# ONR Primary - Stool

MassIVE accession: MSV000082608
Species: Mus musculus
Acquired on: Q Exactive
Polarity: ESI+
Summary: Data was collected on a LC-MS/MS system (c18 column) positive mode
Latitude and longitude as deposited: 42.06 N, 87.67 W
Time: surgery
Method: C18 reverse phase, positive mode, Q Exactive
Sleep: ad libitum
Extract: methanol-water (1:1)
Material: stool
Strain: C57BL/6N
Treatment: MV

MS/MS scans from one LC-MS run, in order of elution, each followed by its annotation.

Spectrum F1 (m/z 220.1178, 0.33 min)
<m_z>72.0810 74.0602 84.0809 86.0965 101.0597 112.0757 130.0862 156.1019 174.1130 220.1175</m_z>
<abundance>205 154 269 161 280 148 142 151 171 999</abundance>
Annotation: Main product ions: 101.0597 C5H9O2+, 84.0809 C5H10N+, 72.0810 C4H10N+. Likely formula C9H17NO5 ([M+H]+, ion C9H18NO5+). (p = 0.96).
Chance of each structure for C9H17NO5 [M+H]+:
CC(C)C(NC(C(=O)O)C(C)O)C(=O)O (0.32)
none of these (0.68)

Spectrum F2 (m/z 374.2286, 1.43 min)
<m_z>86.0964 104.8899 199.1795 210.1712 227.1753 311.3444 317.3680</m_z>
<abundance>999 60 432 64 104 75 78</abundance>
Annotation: Main product ions: 227.1753 C12H23N2O2+, 199.1795 C11H23N2O+, 86.0964 C5H12N+. Likely formula C17H31N3O6 ([M+H]+, ion C17H32N3O6+). (p = 0.97).
Chance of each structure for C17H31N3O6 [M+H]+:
Ile-Ile-Glu, CCC(C)C(N)C(=O)NC(C(=O)NC(CCC(=O)O)C(=O)O)C(C)CC (0.06)
Leu-Leu-Glu, CC(C)CC(N)C(=O)NC(CC(C)C)C(=O)NC(CCC(=O)O)C(=O)O (0.06)
Ile-Leu-Glu, CCC(C)C(N)C(=O)NC(CC(C)C)C(=O)NC(CCC(=O)O)C(=O)O (0.05)
none of these (0.83)

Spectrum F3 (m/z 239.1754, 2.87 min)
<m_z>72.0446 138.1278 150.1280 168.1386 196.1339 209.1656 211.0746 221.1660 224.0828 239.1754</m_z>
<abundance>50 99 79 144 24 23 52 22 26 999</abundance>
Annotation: Assigned ions: 168.1386 C10H18NO+, 138.1278 C9H16N+. The ion is C13H23N2O2+. (p = 0.92)
